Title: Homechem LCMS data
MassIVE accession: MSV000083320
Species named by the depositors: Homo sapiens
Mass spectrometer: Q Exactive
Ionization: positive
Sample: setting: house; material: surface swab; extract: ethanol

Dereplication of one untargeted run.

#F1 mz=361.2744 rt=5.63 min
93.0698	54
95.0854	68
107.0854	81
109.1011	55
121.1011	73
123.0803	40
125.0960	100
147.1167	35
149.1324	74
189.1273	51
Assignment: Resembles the [M+H]+ spectrum of FA 18:4 ethyl ester (m/z 305.2475); the precursor differs by +C3H4O. So [M+H]+ of C23H36O3. Treat the relationship as a lead only.
Peak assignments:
  189.1273: C13H17O+ (C10H20O2 lost)
  149.1324: C11H17+
  147.1167: C11H15+
  125.0960: C8H13O+
  123.0803: C8H11O+
  121.1011: C9H13+
  109.1011: C8H13+
  107.0854: C8H11+
  95.0854: C7H11+
  93.0698: C7H9+

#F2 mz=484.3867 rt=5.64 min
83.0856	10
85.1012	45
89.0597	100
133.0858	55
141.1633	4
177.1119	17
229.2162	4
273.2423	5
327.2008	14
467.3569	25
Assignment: Likely formula C24H50O8 ([M+NH4]+, ion C24H54NO8+). Confidence 0.99.
Peak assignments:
  467.3569: C24H51O8+ (NH3 lost)
  327.2008: C14H31O8+ (C10H23N lost)
  229.2162: C14H29O2+
  177.1119: C8H17O4+
  133.0858: C6H13O3+
  89.0597: C4H9O2+
  85.1012: C6H13+
  83.0856: C6H11+
Chance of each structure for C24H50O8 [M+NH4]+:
  CCCCCCCCCCOCCOCCOCCOCCOCCOCCOCCO 0.50
  none of these 0.50

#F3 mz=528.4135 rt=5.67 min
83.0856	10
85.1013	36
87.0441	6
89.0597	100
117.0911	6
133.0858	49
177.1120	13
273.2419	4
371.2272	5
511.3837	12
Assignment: Likely formula C26H54O9 ([M+NH4]+, ion C26H58NO9+). Confidence 1.00.
Peak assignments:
  511.3837: C26H55O9+ (NH3 lost)
  371.2272: C16H35O9+ (C10H23N lost)
  177.1120: C8H17O4+
  133.0858: C6H13O3+
  117.0911: C6H13O2+
  89.0597: C4H9O2+
  87.0441: C4H7O2+
  85.1013: C6H13+
  83.0856: C6H11+
Chance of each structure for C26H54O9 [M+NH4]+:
  CCCCCCCCCCOCCOCCOCCOCCOCCOCCOCCOCCO 0.46
  CC(C)CCCCCCCOCCOCCOCCOCCOCCOCCOCCOCCO 0.05
  none of these 0.49

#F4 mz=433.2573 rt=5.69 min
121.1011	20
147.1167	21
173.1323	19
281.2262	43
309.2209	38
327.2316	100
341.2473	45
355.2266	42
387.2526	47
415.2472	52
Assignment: Ion formula C25H37O6+; adduct and structure open. Confidence 0.99.
Peak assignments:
  415.2472: C25H35O5+ (H2O lost)
  387.2526: C24H35O4+ (CH2O2 lost)
  355.2266: C23H31O3+ (C2H6O3 lost)
  341.2473: C23H33O2+ (C2H4O4 lost)
  327.2316: C22H31O2+ (C3H6O4 lost)
  309.2209: C22H29O+ (C3H8O5 lost)
  281.2262: C21H29+ (C4H8O6 lost)
  173.1323: C13H17+
  147.1167: C11H15+
  121.1011: C9H13+

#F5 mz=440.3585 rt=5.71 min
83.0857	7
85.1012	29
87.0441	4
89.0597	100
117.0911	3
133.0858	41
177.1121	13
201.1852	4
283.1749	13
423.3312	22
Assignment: Likely formula C22H46O7 ([M+NH4]+, ion C22H50NO7+). Confidence 0.98.
Peak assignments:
  423.3312: C22H47O7+ (NH3 lost)
  283.1749: C12H27O7+ (C10H23N lost)
  177.1121: C8H17O4+
  133.0858: C6H13O3+
  89.0597: C4H9O2+
  85.1012: C6H13+
  83.0857: C6H11+
Chance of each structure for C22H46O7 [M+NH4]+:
  CCCCCCCCCCOCCOCCOCCOCCOCCOCCO 0.45
  CC(C)CCCCCCCOCCOCCOCCOCCOCCOCCO 0.06
  none of these 0.49

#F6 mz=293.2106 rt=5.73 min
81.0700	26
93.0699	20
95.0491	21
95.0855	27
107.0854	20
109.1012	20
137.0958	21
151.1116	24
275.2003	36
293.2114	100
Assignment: Ion formula C18H29O3+; adduct and structure open. Confidence 1.00.
Peak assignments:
  293.2114: C18H29O3+ (precursor)
  275.2003: C18H27O2+ (H2O lost)
  151.1116: C10H15O+ (C8H14O2 lost)
  137.0958: C9H13O+ (C9H16O2 lost)
  109.1012: C8H13+ (C10H16O3 lost)
  107.0854: C8H11+ (C10H18O3 lost)
  95.0855: C7H11+ (C11H18O3 lost)
  95.0491: C6H7O+ (C12H22O2 lost)
  93.0699: C7H9+
  81.0700: C6H9+

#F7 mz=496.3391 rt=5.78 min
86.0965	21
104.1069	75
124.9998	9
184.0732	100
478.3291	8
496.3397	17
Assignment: lysophosphatidylcholine; LPC 16:0; C24H50NO7P; [M+H]+.
Peak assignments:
  496.3397: C24H51NO7P+ (precursor)
  478.3291: C24H49NO6P+ (H2O lost)
  184.0732: C5H15NO4P+
  124.9998: C2H6O4P+
  104.1069: C5H14NO+
  86.0965: C5H12N+

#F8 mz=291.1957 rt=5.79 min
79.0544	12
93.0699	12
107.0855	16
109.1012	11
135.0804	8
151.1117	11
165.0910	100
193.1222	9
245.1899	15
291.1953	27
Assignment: Ion formula C18H27O3+; adduct and structure open. Confidence 1.00.
Peak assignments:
  291.1953: C18H27O3+ (precursor)
  245.1899: C17H25O+ (CH2O2 lost)
  193.1222: C12H17O2+ (C6H10O lost)
  165.0910: C10H13O2+ (C8H14O lost)
  151.1117: C10H15O+ (C8H12O2 lost)
  135.0804: C9H11O+ (C9H16O2 lost)
  109.1012: C8H13+ (C10H14O3 lost)
  107.0855: C8H11+ (C10H16O3 lost)
  93.0699: C7H9+ (C11H18O3 lost)
  79.0544: C6H7+

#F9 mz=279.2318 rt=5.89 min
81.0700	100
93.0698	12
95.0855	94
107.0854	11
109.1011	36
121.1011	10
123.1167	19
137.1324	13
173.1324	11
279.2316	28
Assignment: Lipid FA 18:3 (C18H30O2, [M+H]+), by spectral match.
Peak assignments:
  279.2316: C18H31O2+ (precursor)
  137.1324: C10H17+ (C8H14O2 lost)
  123.1167: C9H15+ (C9H16O2 lost)
  121.1011: C9H13+ (C9H18O2 lost)
  109.1011: C8H13+ (C10H18O2 lost)
  107.0854: C8H11+ (C10H20O2 lost)
  95.0855: C7H11+ (C11H20O2 lost)
  93.0698: C7H9+ (C11H22O2 lost)
  81.0700: C6H9+ (C12H22O2 lost)

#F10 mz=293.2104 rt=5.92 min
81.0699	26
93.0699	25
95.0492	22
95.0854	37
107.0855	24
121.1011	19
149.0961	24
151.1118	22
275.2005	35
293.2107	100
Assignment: Ion formula C18H29O3+; adduct and structure open. Confidence 0.99.
Peak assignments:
  293.2107: C18H29O3+ (precursor)
  275.2005: C18H27O2+ (H2O lost)
  151.1118: C10H15O+ (C8H14O2 lost)
  149.0961: C10H13O+ (C8H16O2 lost)
  121.1011: C9H13+ (C9H16O3 lost)
  107.0855: C8H11+ (C10H18O3 lost)
  95.0854: C7H11+ (C11H18O3 lost)
  95.0492: C6H7O+ (C12H22O2 lost)
  93.0699: C7H9+
  81.0699: C6H9+

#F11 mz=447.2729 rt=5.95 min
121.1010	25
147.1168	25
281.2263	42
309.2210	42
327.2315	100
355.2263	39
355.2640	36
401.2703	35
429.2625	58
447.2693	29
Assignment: Ion formula probably C26H39O6+. Confidence 0.77.
Peak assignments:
  447.2693: C26H39O6+ (precursor)
  429.2625: C26H37O5+ (H2O lost)
  401.2703: C25H37O4+ (CH2O2 lost)
  355.2640: C24H35O2+ (C2H4O4 lost)
  355.2263: C23H31O3+ (C3H8O3 lost)
  327.2315: C22H31O2+ (C4H8O4 lost)
  309.2210: C22H29O+ (C4H10O5 lost)
  281.2263: C21H29+ (C5H10O6 lost)
  147.1168: C11H15+
  121.1010: C9H13+

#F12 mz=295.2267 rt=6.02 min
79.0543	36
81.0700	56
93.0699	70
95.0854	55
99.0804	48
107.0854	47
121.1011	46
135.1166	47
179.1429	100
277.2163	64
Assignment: Likely formula C18H30O3 ([M+H]+, ion C18H31O3+). Confidence 0.93.
Peak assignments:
  277.2163: C18H29O2+ (H2O lost)
  179.1429: C12H19O+ (C6H12O2 lost)
  135.1166: C10H15+ (C8H16O3 lost)
  121.1011: C9H13+ (C9H18O3 lost)
  107.0854: C8H11+ (C10H20O3 lost)
  99.0804: C6H11O+ (C12H20O2 lost)
  95.0854: C7H11+
  93.0699: C7H9+
  81.0700: C6H9+
  79.0543: C6H7+

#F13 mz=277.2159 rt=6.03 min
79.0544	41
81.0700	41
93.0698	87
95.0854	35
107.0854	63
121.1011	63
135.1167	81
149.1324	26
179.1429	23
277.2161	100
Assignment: Ion formula C18H29O2+; adduct and structure open. Confidence 1.00.
Peak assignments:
  277.2161: C18H29O2+ (precursor)
  179.1429: C12H19O+ (C6H10O lost)
  149.1324: C11H17+ (C7H12O2 lost)
  135.1167: C10H15+ (C8H14O2 lost)
  121.1011: C9H13+ (C9H16O2 lost)
  107.0854: C8H11+ (C10H18O2 lost)
  95.0854: C7H11+ (C11H18O2 lost)
  93.0698: C7H9+ (C11H20O2 lost)
  81.0700: C6H9+ (C12H20O2 lost)
  79.0544: C6H7+ (C12H22O2 lost)

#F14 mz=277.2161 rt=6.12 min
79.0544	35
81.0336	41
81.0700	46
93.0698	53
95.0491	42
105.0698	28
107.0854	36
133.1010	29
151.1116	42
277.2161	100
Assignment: Ion formula C18H29O2+; adduct and structure open. Confidence 1.00.
Peak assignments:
  277.2161: C18H29O2+ (precursor)
  151.1116: C10H15O+ (C8H14O lost)
  133.1010: C10H13+ (C8H16O2 lost)
  107.0854: C8H11+ (C10H18O2 lost)
  105.0698: C8H9+ (C10H20O2 lost)
  95.0491: C6H7O+ (C12H22O lost)
  93.0698: C7H9+ (C11H20O2 lost)
  81.0700: C6H9+ (C12H20O2 lost)
  81.0336: C5H5O+ (C13H24O lost)
  79.0544: C6H7+ (C12H22O2 lost)

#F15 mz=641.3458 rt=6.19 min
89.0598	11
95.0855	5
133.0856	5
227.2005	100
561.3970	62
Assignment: No annotation.

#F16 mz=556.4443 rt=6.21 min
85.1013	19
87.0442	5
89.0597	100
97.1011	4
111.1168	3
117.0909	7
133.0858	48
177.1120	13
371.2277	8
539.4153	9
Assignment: Ion formula C28H62NO9+; adduct and structure open. Confidence 1.00.
Peak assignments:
  539.4153: C28H59O9+ (NH3 lost)
  371.2277: C16H35O9+ (C12H27N lost)
  177.1120: C8H17O4+
  133.0858: C6H13O3+
  117.0909: C6H13O2+
  97.1011: C7H13+
  89.0597: C4H9O2+
  87.0442: C4H7O2+
  85.1013: C6H13+

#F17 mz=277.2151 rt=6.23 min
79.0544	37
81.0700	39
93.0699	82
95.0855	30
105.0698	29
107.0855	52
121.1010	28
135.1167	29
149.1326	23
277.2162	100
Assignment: Ion formula C18H29O2+; adduct and structure open. Confidence 1.00.
Peak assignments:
  277.2162: C18H29O2+ (precursor)
  149.1326: C11H17+ (C7H12O2 lost)
  135.1167: C10H15+ (C8H14O2 lost)
  121.1010: C9H13+ (C9H16O2 lost)
  107.0855: C8H11+ (C10H18O2 lost)
  105.0698: C8H9+ (C10H20O2 lost)
  95.0855: C7H11+ (C11H18O2 lost)
  93.0699: C7H9+ (C11H20O2 lost)
  81.0700: C6H9+ (C12H20O2 lost)
  79.0544: C6H7+ (C12H22O2 lost)

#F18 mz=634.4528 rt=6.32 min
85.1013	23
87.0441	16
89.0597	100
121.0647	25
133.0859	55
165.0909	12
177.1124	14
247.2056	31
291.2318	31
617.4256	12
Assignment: [M+NH4]+ of Nonoxynol-9 (C33H60O10); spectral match. CCCCCCCCCc1ccc(OCCOCCOCCOCCOCCOCCOCCOCCOCCO)cc1.
Peak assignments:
  617.4256: C33H61O10+ (NH3 lost)
  291.2318: C19H31O2+ (piece *CCOCCOc1ccc(CCCCCCCCC)cc1)
  247.2056: C17H27O+ (piece *CCOc1ccc(CCCCCCCCC)cc1)
  177.1124: C8H17O4+ (piece *CCOCCOCCOCCO)
  165.0909: C10H13O2+
  133.0859: C6H13O3+ (piece *CCOCCOCCO)
  121.0647: C8H9O+
  89.0597: C4H9O2+ (piece *CCOCCO)
  87.0441: C4H7O2+
  85.1013: C6H13+ (piece *CCCCCC)

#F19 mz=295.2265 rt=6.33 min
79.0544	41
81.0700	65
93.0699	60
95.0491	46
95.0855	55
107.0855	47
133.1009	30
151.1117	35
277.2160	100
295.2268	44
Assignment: Ion formula C18H31O3+; adduct and structure open. Confidence 1.00.
Peak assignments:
  295.2268: C18H31O3+ (precursor)
  277.2160: C18H29O2+ (H2O lost)
  151.1117: C10H15O+ (C8H16O2 lost)
  133.1009: C10H13+ (C8H18O3 lost)
  107.0855: C8H11+ (C10H20O3 lost)
  95.0855: C7H11+
  95.0491: C6H7O+
  93.0699: C7H9+
  81.0700: C6H9+
  79.0544: C6H7+

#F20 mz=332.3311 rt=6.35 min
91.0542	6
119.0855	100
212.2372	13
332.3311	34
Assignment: Ion formula C23H42N+; adduct and structure open. Likely class: Benzene and substituted derivatives. Confidence 1.00.
Peak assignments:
  332.3311: C23H42N+ (precursor)
  212.2372: C14H30N+ (C9H12 lost)
  119.0855: C9H11+
  91.0542: C7H7+

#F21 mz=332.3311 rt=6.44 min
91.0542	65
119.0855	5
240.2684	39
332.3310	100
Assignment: Benzyl-dimethyl-tetradecylammonium, CCCCCCCCCCCCCC[N+](C)(C)Cc1ccccc1 or a close isomer (C23H42N, [M]+). Confidence 0.99.
Peak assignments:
  332.3310: C23H42N+ (precursor)
  240.2684: C16H34N+ (C7H8 lost)
  119.0855: C9H11+
  91.0542: C7H7+
Chance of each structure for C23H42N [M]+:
  Benzyl-dimethyl-tetradecylammonium, CCCCCCCCCCCCCC[N+](C)(C)Cc1ccccc1 0.99
  none of these 0.01

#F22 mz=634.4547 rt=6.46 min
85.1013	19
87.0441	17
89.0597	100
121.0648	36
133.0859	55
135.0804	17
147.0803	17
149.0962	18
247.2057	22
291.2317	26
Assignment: Level 2: Nonoxynol-9 | C33H60O10 | [M+NH4]+ | CCCCCCCCCc1ccc(OCCOCCOCCOCCOCCOCCOCCOCCOCCO)cc1.
Peak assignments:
  291.2317: C19H31O2+ (piece *CCOCCOc1ccc(CCCCCCCCC)cc1)
  247.2057: C17H27O+ (piece *CCOc1ccc(CCCCCCCCC)cc1)
  149.0962: C10H13O+
  147.0803: C10H11O+
  135.0804: C9H11O+
  133.0859: C6H13O3+ (piece *CCOCCOCCO)
  121.0648: C8H9O+
  89.0597: C4H9O2+ (piece *CCOCCO)
  87.0441: C4H7O2+
  85.1013: C6H13+ (piece *CCCCCC)

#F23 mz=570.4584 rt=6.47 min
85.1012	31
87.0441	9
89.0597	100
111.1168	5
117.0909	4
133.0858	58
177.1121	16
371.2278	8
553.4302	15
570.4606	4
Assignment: Level 3: related to the [M+NH4]+ ion of Polidocanol, CCCCCCCCCCCCOCCOCCOCCOCCOCCOCCOCCOCCOCCO, with -CH2O (-30.0106 Da). That gives C29H60O9 ([M+NH4]+). The scaffold is a hypothesis.
Peak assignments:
  570.4606: C29H64NO9+ (precursor)
  553.4302: C29H61O9+ (NH3 lost)
  371.2278: C16H35O9+ (C13H29N lost)
  177.1121: C8H17O4+
  133.0858: C6H13O3+
  117.0909: C6H13O2+
  111.1168: C8H15+
  89.0597: C4H9O2+
  87.0441: C4H7O2+
  85.1012: C6H13+

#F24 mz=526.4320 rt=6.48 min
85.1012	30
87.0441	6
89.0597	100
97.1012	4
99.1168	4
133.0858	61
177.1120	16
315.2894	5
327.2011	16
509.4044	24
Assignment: Likely formula C27H56O8 ([M+NH4]+, ion C27H60NO8+). Confidence 0.96.
Peak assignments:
  509.4044: C27H57O8+ (NH3 lost)
  327.2011: C14H31O8+ (C13H29N lost)
  99.1168: C7H15+
  87.0441: C4H7O2+
  85.1012: C6H13+
Chance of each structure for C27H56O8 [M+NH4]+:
  CCCCCCCCCCCCCOCCOCCOCCOCCOCCOCCOCCO 0.19
  CCCCCCCCCCCC(C)OCCOCCOCCOCCOCCOCCOCCO (in silico) 0.10
  none of these 0.71

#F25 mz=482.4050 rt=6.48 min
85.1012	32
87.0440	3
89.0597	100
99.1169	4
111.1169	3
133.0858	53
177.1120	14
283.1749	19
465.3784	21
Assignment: Likely formula C25H52O7 ([M+NH4]+, ion C25H56NO7+). Likely class: Organooxygen compounds. Confidence 0.99.
Peak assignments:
  465.3784: C25H53O7+ (NH3 lost)
  283.1749: C12H27O7+ (C13H29N lost)
  85.1012: C6H13+
Chance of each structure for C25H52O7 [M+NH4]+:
  CCCCCCCCCCCCCOCCOCCOCCOCCOCCOCCO 0.30
  CC(C)CCCCCCCCCCOCCOCCOCCOCCOCCOCCO 0.09
  none of these 0.61

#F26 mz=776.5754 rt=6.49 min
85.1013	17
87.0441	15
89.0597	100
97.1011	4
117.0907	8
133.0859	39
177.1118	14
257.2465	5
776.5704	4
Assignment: Likely formula C38H78O14 ([M+NH4]+, ion C38H82NO14+). Likely class: Organooxygen compounds. Confidence 0.90.
Peak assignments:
  776.5704: C38H82NO14+ (precursor)
  257.2465: C16H33O2+
  177.1118: C8H17O4+
  133.0859: C6H13O3+
  117.0907: C6H13O2+
  97.1011: C7H13+
  89.0597: C4H9O2+
  87.0441: C4H7O2+
  85.1013: C6H13+
Chance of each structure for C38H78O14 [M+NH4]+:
  CCCCCCCCCCCCOCCOCCOCCOCCOCCOCCOCCOCCOCCOCCOCCOCCOCCO 0.30
  none of these 0.70

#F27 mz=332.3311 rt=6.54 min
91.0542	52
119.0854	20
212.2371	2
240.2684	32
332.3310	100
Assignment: Benzyl-dimethyl-tetradecylammonium, CCCCCCCCCCCCCC[N+](C)(C)Cc1ccccc1 or a close isomer (C23H42N, [M]+). Likely class: Benzene and substituted derivatives. Confidence 0.97.
Peak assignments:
  332.3310: C23H42N+ (precursor)
  240.2684: C16H34N+ (C7H8 lost)
  212.2371: C14H30N+ (C9H12 lost)
  119.0854: C9H11+
  91.0542: C7H7+
Chance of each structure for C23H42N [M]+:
  Benzyl-dimethyl-tetradecylammonium, CCCCCCCCCCCCCC[N+](C)(C)Cc1ccccc1 0.97
  none of these 0.03

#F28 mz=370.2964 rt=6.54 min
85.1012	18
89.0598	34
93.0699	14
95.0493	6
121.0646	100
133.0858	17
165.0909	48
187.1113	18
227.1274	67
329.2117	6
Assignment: Likely formula C21H36O4 ([M+NH4]+, ion C21H40NO4+). Likely class: Phenol ethers. Confidence 0.98.
Peak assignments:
  227.1274: C12H19O4+ (C9H21N lost)
  187.1113: C13H15O+ (C8H25NO3 lost)
  165.0909: C10H13O2+
  121.0646: C8H9O+
  95.0493: C6H7O+
  93.0699: C7H9+
  85.1012: C6H13+
Chance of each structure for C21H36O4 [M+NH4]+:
  CCCCCCC(C)(C)c1ccc(OCCOCCOCCO)cc1 0.29
  none of these 0.71

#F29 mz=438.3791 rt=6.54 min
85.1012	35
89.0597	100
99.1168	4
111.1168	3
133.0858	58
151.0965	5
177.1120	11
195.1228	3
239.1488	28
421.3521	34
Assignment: Likely formula C23H48O6 ([M+NH4]+, ion C23H52NO6+). Likely class: Organooxygen compounds. Confidence 0.99.
Peak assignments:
  421.3521: C23H49O6+ (NH3 lost)
  239.1488: C10H23O6+ (C13H29N lost)
  151.0965: C6H15O4+
  85.1012: C6H13+
Chance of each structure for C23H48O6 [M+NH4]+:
  2-[2-[2-[2-(2-tridecoxyethoxy)ethoxy]ethoxy]ethoxy]ethanol, CCCCCCCCCCCCCOCCOCCOCCOCCOCCO 0.30
  none of these 0.70

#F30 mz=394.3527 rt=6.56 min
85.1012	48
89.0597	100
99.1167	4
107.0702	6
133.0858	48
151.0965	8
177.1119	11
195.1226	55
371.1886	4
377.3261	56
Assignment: Likely formula C21H44O5 ([M+NH4]+, ion C21H48NO5+). Confidence 0.99.
Peak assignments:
  377.3261: C21H45O5+ (NH3 lost)
  195.1226: C8H19O5+ (C13H29N lost)
  151.0965: C6H15O4+
  107.0702: C4H11O3+
  85.1012: C6H13+
Chance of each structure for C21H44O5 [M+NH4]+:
  2-[2-[2-(2-tridecoxyethoxy)ethoxy]ethoxy]ethanol, CCCCCCCCCCCCCOCCOCCOCCOCCO 0.39
  2-[2-[2-[2-(11-methyldodecoxy)ethoxy]ethoxy]ethoxy]ethanol, CC(C)CCCCCCCCCCOCCOCCOCCOCCO 0.11
  CCCCCCCCCC(C)CCOCCOCCOCCOCCO (in silico) 0.03
  none of these 0.47
